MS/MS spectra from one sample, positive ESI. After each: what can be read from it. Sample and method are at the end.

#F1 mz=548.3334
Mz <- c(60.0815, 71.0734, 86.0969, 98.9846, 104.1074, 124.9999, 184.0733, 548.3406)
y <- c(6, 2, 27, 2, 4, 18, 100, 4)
The ion is C27H51NO8P+. Confidence 0.94. Elutes at 176 s.
Peak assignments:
548.3406: C27H51NO8P+ (precursor)
184.0733: C5H15NO4P+
124.9999: C2H6O4P+
86.0969: C5H12N+
60.0815: C3H10N+

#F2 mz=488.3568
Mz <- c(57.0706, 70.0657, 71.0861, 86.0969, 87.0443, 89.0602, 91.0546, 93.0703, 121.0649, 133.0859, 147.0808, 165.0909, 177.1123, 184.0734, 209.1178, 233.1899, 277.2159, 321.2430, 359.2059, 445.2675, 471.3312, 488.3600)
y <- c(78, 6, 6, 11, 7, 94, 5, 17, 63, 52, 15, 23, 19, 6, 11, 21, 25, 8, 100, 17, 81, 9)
The ion is C26H50NO7+. Likely class: Benzene and substituted derivatives. Confidence 1.00. Elutes at 180 s.
Peak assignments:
488.3600: C26H50NO7+ (precursor)
471.3312: C26H47O7+ (loss of NH3)
359.2059: C18H31O7+ (loss of C8H19N)
233.1899: C16H25O+
209.1178: C12H17O3+
165.0909: C10H13O2+
147.0808: C10H11O+
121.0649: C8H9O+
93.0703: C7H9+
91.0546: C7H7+
87.0443: C4H7O2+
71.0861: C5H11+
57.0706: C4H9+

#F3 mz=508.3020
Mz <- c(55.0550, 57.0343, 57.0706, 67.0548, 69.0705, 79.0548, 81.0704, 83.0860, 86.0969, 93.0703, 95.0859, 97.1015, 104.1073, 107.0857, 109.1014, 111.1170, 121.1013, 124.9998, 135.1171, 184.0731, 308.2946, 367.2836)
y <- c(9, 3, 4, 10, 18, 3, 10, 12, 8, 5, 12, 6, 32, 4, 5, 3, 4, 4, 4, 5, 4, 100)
The ion is C24H47NO8P+. Confidence 0.98. Elutes at 180 s.
Peak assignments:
367.2836: C22H39O4+ (loss of C2H8NO4P)
184.0731: C5H15NO4P+
124.9998: C2H6O4P+
121.1013: C9H13+
109.1014: C8H13+
107.0857: C8H11+
104.1073: C5H14NO+
97.1015: C7H13+
95.0859: C7H11+
93.0703: C7H9+
86.0969: C5H12N+
83.0860: C6H11+
81.0704: C6H9+
69.0705: C5H9+
67.0548: C5H7+
57.0706: C4H9+
55.0550: C4H7+

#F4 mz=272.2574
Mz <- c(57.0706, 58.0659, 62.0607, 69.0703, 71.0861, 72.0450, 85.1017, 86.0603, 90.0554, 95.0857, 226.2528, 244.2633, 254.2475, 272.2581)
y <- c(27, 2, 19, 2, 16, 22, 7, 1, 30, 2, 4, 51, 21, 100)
Likely formula C16H33NO2 ([M+H]+, ion C16H34NO2+). Confidence 0.88. Elutes at 183 s.
Peak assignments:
272.2581: C16H34NO2+ (precursor)
254.2475: C16H32NO+ (loss of H2O)
244.2633: C15H34NO+ (loss of CO)
226.2528: C15H32N+ (loss of CH2O2)
90.0554: C3H8NO2+ (loss of C13H26)
85.1017: C6H13+ (loss of C10H21NO2)
72.0450: C3H6NO+
71.0861: C5H11+
62.0607: C2H8NO+
57.0706: C4H9+

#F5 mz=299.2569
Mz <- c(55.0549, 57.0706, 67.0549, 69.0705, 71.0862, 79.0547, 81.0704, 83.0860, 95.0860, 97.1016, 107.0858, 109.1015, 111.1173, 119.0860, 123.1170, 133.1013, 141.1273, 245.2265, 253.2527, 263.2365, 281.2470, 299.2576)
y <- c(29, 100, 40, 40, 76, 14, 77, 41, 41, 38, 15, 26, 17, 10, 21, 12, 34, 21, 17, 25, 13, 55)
Likely formula C18H34O3 ([M+H]+, ion C18H35O3+). Likely class: Fatty Acyls. Confidence 0.83. Elutes at 187 s.
Peak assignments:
299.2576: C18H35O3+ (precursor)
281.2470: C18H33O2+ (loss of H2O)
263.2365: C18H31O+ (loss of 2 H2O)
253.2527: C17H33O+ (loss of CH2O2)
245.2265: C18H29+ (loss of 3 H2O)
141.1273: C9H17O+ (loss of C9H18O2)
133.1013: C10H13+ (loss of C8H22O3)
123.1170: C9H15+ (loss of C9H20O3)
119.0860: C9H11+ (loss of C9H24O3)
111.1173: C8H15+ (loss of C10H20O3)
109.1015: C8H13+ (loss of C10H22O3)
107.0858: C8H11+ (loss of C10H24O3)
97.1016: C7H13+
95.0860: C7H11+
83.0860: C6H11+
81.0704: C6H9+
79.0547: C6H7+
71.0862: C5H11+
69.0705: C5H9+
67.0549: C5H7+
57.0706: C4H9+
55.0549: C4H7+
Chance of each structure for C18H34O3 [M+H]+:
9-Oxooctadecanoic acid, CCCCCCCCCC(=O)CCCCCCCC(=O)O (0.46)
10-Oxooctadecanoic acid, CCCCCCCCC(=O)CCCCCCCCC(=O)O (0.05)
FA 18:1+1O, CCCCCCCCC1OC1CCCCCCCC(=O)O (0.04)
none of these (0.45)

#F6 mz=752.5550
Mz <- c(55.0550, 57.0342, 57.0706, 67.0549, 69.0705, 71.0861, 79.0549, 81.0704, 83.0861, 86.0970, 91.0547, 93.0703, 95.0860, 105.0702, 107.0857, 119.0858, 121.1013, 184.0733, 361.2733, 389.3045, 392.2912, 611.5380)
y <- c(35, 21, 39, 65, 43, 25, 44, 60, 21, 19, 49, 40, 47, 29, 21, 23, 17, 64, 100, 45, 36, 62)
The ion is C43H79NO7P+. Likely class: Glycerophospholipids. Confidence 0.96. Elutes at 203 s.
Peak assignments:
611.5380: C41H71O3+ (loss of C2H8NO4P)
392.2912: C20H43NO4P+
389.3045: C25H41O3+
361.2733: C23H37O3+
184.0733: C5H15NO4P+
121.1013: C9H13+
119.0858: C9H11+
107.0857: C8H11+
105.0702: C8H9+
95.0860: C7H11+
93.0703: C7H9+
91.0547: C7H7+
86.0970: C5H12N+
83.0861: C6H11+
81.0704: C6H9+
79.0549: C6H7+
71.0861: C5H11+
69.0705: C5H9+
67.0549: C5H7+
57.0706: C4H9+
57.0342: C3H5O+
55.0550: C4H7+

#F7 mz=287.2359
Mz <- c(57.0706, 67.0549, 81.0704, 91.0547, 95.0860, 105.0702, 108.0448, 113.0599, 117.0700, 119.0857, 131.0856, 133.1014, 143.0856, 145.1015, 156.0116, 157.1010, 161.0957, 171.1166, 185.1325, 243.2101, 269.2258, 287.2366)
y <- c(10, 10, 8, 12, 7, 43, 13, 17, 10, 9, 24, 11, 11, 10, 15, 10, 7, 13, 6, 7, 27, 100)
The ion is C20H31O+. Confidence 1.00. Elutes at 208 s.
Peak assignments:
287.2366: C20H31O+ (precursor)
269.2258: C20H29+ (loss of H2O)
243.2101: C18H27+ (loss of C2H4O)
185.1325: C14H17+ (loss of C6H14O)
171.1166: C13H15+ (loss of C7H16O)
161.0957: C11H13O+ (loss of C9H18)
157.1010: C12H13+ (loss of C8H18O)
145.1015: C11H13+ (loss of C9H18O)
143.0856: C11H11+ (loss of C9H20O)
133.1014: C10H13+ (loss of C10H18O)
131.0856: C10H11+ (loss of C10H20O)
119.0857: C9H11+ (loss of C11H20O)
117.0700: C9H9+ (loss of C11H22O)
105.0702: C8H9+ (loss of C12H22O)
95.0860: C7H11+ (loss of C13H20O)
91.0547: C7H7+ (loss of C13H24O)
81.0704: C6H9+
67.0549: C5H7+
57.0706: C4H9+

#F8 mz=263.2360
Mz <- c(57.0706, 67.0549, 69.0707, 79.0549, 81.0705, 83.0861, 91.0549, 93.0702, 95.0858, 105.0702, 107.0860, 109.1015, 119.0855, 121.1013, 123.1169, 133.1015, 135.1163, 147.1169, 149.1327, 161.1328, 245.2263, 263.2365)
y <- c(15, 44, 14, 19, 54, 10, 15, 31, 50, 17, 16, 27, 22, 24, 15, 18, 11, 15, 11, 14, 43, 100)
The ion is C18H31O+. Likely class: Fatty Acyls. Confidence 1.00. Elutes at 213 s.
Peak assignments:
263.2365: C18H31O+ (precursor)
245.2263: C18H29+ (loss of H2O)
161.1328: C12H17+ (loss of C6H14O)
149.1327: C11H17+ (loss of C7H14O)
147.1169: C11H15+ (loss of C7H16O)
135.1163: C10H15+ (loss of C8H16O)
133.1015: C10H13+ (loss of C8H18O)
123.1169: C9H15+ (loss of C9H16O)
121.1013: C9H13+ (loss of C9H18O)
119.0855: C9H11+ (loss of C9H20O)
109.1015: C8H13+ (loss of C10H18O)
107.0860: C8H11+ (loss of C10H20O)
105.0702: C8H9+ (loss of C10H22O)
95.0858: C7H11+ (loss of C11H20O)
93.0702: C7H9+ (loss of C11H22O)
91.0549: C7H7+ (loss of C11H24O)
83.0861: C6H11+ (loss of C12H20O)
81.0705: C6H9+ (loss of C12H22O)
79.0549: C6H7+ (loss of C12H24O)
69.0707: C5H9+ (loss of C13H22O)
67.0549: C5H7+ (loss of C13H24O)
57.0706: C4H9+

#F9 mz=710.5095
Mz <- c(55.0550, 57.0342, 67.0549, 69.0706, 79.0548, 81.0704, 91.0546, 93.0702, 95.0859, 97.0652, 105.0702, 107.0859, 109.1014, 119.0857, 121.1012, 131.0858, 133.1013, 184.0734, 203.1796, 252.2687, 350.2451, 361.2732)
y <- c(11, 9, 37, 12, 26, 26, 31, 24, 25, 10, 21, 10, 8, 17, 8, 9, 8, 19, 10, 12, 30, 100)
The ion is C40H73NO7P+. Likely class: Glycerophospholipids. Confidence 0.96. Elutes at 222 s.
Peak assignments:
361.2732: C23H37O3+
350.2451: C17H37NO4P+
252.2687: C17H34N+
203.1796: C15H23+
184.0734: C5H15NO4P+
133.1013: C10H13+
131.0858: C10H11+
121.1012: C9H13+
119.0857: C9H11+
109.1014: C8H13+
107.0859: C8H11+
105.0702: C8H9+
97.0652: C6H9O+
95.0859: C7H11+
93.0702: C7H9+
91.0546: C7H7+
81.0704: C6H9+
79.0548: C6H7+
69.0706: C5H9+
67.0549: C5H7+
57.0342: C3H5O+
55.0550: C4H7+

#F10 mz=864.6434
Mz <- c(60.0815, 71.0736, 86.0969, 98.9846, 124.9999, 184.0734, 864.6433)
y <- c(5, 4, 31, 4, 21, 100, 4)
Fragments are those of a phosphatidylcholine. Mass fits PC 42:5, C50H90NO8P, as [M+H]+. Sum composition; the individual chains are not resolved. Elutes at 224 s.
Peak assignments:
864.6433: C50H91NO8P+ (precursor)
184.0734: C5H15NO4P+
124.9999: C2H6O4P+
86.0969: C5H12N+
60.0815: C3H10N+

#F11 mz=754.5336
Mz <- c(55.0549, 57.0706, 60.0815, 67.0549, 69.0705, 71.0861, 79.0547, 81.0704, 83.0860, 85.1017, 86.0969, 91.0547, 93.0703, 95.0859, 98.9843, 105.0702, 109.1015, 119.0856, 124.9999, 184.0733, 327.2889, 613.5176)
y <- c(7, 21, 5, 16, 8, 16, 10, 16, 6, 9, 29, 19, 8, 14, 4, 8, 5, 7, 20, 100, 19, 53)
The ion is C42H77NO8P+. Likely class: Glycerophospholipids. Confidence 1.00. Elutes at 226 s.
Peak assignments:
613.5176: C40H69O4+ (loss of C2H8NO4P)
327.2889: C20H39O3+
184.0733: C5H15NO4P+
124.9999: C2H6O4P+
119.0856: C9H11+
109.1015: C8H13+
105.0702: C8H9+
98.9843: H4O4P+
95.0859: C7H11+
93.0703: C7H9+
91.0547: C7H7+
86.0969: C5H12N+
85.1017: C6H13+
83.0860: C6H11+
81.0704: C6H9+
79.0547: C6H7+
71.0861: C5H11+
69.0705: C5H9+
67.0549: C5H7+
60.0815: C3H10N+
57.0706: C4H9+
55.0549: C4H7+

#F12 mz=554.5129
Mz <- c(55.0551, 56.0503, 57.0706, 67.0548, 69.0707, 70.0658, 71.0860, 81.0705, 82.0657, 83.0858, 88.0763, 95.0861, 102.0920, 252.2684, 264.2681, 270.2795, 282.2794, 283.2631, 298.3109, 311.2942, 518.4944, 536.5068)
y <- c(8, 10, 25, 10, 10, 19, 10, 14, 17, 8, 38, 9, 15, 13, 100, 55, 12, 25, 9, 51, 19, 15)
The ion is C34H68NO4+. Confidence 1.00. Elutes at 239 s.
Peak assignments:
536.5068: C34H66NO3+ (loss of H2O)
518.4944: C34H64NO2+ (loss of 2 H2O)
311.2942: C20H39O2+
298.3109: C19H40NO+
283.2631: C18H35O2+
282.2794: C18H36NO+
270.2795: C17H36NO+
264.2681: C18H34N+
252.2684: C17H34N+
102.0920: C5H12NO+
95.0861: C7H11+
88.0763: C4H10NO+
83.0858: C6H11+
82.0657: C5H8N+
81.0705: C6H9+
71.0860: C5H11+
70.0658: C4H8N+
69.0707: C5H9+
67.0548: C5H7+
57.0706: C4H9+
56.0503: C3H6N+
55.0551: C4H7+

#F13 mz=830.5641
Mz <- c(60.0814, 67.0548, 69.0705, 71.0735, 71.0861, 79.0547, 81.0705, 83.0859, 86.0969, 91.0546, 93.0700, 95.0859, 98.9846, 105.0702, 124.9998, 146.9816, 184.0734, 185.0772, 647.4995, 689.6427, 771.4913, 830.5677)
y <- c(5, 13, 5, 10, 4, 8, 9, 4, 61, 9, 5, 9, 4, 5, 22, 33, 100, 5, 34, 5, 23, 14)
The ion is C46H82NNaO8P+. Likely class: Glycerophospholipids. Confidence 0.92. Elutes at 251 s.
Peak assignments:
830.5677: C46H82NNaO8P+ (precursor)
771.4913: C43H73NaO8P+ (loss of C3H9N)
146.9816: C2H5NaO4P+
105.0702: C8H9+
95.0859: C7H11+
93.0700: C7H9+
91.0546: C7H7+
86.0969: C5H12N+
83.0859: C6H11+
81.0705: C6H9+
79.0547: C6H7+
71.0861: C5H11+
69.0705: C5H9+
67.0548: C5H7+
60.0814: C3H10N+

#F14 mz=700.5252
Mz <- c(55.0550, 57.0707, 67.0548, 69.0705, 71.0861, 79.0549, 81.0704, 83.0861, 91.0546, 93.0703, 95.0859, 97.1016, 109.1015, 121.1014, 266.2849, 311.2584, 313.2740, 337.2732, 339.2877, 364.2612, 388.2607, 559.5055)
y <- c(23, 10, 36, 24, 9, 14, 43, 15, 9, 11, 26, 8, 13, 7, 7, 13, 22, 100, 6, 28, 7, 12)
Likely formula C39H74NO7P ([M+H]+, ion C39H75NO7P+). Likely class: Glycerophospholipids. Confidence 0.98. Elutes at 271 s.
Peak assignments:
388.2607: C20H39NO4P+
364.2612: C18H39NO4P+
337.2732: C21H37O3+
313.2740: C19H37O3+
311.2584: C19H35O3+
266.2849: C18H36N+
121.1014: C9H13+
109.1015: C8H13+
97.1016: C7H13+
95.0859: C7H11+
93.0703: C7H9+
91.0546: C7H7+
83.0861: C6H11+
81.0704: C6H9+
79.0549: C6H7+
71.0861: C5H11+
69.0705: C5H9+
67.0548: C5H7+
57.0707: C4H9+
55.0550: C4H7+

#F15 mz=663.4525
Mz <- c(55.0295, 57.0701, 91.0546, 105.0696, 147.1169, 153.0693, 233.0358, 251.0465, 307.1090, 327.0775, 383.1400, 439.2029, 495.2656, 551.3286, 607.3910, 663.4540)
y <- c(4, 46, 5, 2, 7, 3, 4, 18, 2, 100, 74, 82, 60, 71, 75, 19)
No confident match or formula. Elutes at 292 s.

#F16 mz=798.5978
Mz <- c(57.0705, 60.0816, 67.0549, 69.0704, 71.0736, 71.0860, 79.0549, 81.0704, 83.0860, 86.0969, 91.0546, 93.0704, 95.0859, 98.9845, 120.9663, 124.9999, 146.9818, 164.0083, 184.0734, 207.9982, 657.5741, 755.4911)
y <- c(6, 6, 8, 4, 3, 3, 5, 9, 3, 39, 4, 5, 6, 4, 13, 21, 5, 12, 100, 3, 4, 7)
Best ion formula, uncertain: C45H85NO8P+. Elutes at 332 s.
Peak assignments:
184.0734: C5H15NO4P+
124.9999: C2H6O4P+
98.9845: H4O4P+
95.0859: C7H11+
93.0704: C7H9+
91.0546: C7H7+
86.0969: C5H12N+
81.0704: C6H9+
79.0549: C6H7+
69.0704: C5H9+
67.0549: C5H7+
60.0816: C3H10N+
57.0705: C4H9+

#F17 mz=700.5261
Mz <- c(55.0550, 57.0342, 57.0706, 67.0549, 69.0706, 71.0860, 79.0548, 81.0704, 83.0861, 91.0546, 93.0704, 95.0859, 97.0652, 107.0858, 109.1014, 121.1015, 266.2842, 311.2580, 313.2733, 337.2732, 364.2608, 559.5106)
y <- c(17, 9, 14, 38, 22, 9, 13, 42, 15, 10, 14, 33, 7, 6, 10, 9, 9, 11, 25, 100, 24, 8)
Likely formula C39H74NO7P ([M+H]+, ion C39H75NO7P+). Likely class: Glycerophospholipids. Confidence 0.99. Elutes at 333 s.
Peak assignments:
559.5106: C37H67O3+ (loss of C2H8NO4P)
364.2608: C18H39NO4P+
337.2732: C21H37O3+
313.2733: C19H37O3+
311.2580: C19H35O3+
266.2842: C18H36N+
121.1015: C9H13+
109.1014: C8H13+
107.0858: C8H11+
97.0652: C6H9O+
95.0859: C7H11+
93.0704: C7H9+
91.0546: C7H7+
83.0861: C6H11+
81.0704: C6H9+
79.0548: C6H7+
71.0860: C5H11+
69.0706: C5H9+
67.0549: C5H7+
57.0706: C4H9+
57.0342: C3H5O+
55.0550: C4H7+

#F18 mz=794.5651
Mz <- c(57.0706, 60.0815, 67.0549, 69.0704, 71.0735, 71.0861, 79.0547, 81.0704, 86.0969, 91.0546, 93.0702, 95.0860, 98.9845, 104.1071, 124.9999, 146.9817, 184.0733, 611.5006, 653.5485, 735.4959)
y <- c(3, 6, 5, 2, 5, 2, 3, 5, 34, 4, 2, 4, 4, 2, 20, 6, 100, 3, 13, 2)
The ion is C43H82NNaO8P+. Likely class: Glycerophospholipids. Another ion of the same compound would help confirm this. Confidence 0.91. Elutes at 335 s.
Peak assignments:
653.5485: C41H74NaO4+ (loss of C2H8NO4P)
146.9817: C2H5NaO4P+
86.0969: C5H12N+
81.0704: C6H9+
67.0549: C5H7+
60.0815: C3H10N+

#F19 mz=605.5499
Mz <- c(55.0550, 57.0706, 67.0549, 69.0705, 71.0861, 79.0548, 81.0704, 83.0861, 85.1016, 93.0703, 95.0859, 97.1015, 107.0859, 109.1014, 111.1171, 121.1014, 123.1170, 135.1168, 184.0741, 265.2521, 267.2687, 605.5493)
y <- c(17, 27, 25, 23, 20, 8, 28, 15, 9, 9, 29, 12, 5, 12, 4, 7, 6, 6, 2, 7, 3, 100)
The ion is C39H73O4+. Likely class: Glycerolipids. Confidence 1.00. Elutes at 336 s.
Peak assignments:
605.5493: C39H73O4+ (precursor)
267.2687: C18H35O+
265.2521: C18H33O+
135.1168: C10H15+
123.1170: C9H15+
121.1014: C9H13+
111.1171: C8H15+
109.1014: C8H13+
107.0859: C8H11+
97.1015: C7H13+
95.0859: C7H11+
93.0703: C7H9+
85.1016: C6H13+
83.0861: C6H11+
81.0704: C6H9+
79.0548: C6H7+
71.0861: C5H11+
69.0705: C5H9+
67.0549: C5H7+
57.0706: C4H9+
55.0550: C4H7+

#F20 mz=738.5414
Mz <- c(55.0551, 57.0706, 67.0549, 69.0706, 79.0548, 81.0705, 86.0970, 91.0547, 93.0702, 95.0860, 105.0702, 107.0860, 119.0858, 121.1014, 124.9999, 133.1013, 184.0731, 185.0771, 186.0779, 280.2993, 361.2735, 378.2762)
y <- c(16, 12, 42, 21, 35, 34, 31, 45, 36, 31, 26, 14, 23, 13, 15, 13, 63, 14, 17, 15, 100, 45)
ether phosphatidylcholine; PC O-34:5; C42H76NO7P; [M+H]+. Only the total of carbons and double bonds is known. Elutes at 338 s.
Peak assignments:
378.2762: C19H41NO4P+
361.2735: C23H37O3+
280.2993: C19H38N+
184.0731: C5H15NO4P+
133.1013: C10H13+
124.9999: C2H6O4P+
121.1014: C9H13+
119.0858: C9H11+
107.0860: C8H11+
105.0702: C8H9+
95.0860: C7H11+
93.0702: C7H9+
91.0547: C7H7+
86.0970: C5H12N+
81.0705: C6H9+
79.0548: C6H7+
69.0706: C5H9+
67.0549: C5H7+
57.0706: C4H9+
55.0551: C4H7+

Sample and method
Species: Golden Syrian hamster
MS platform: Q Exactive Plus
Material: gut
Health: infected with Leishmania donovani
Method: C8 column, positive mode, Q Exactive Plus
Treatment: no antibiotics
Study: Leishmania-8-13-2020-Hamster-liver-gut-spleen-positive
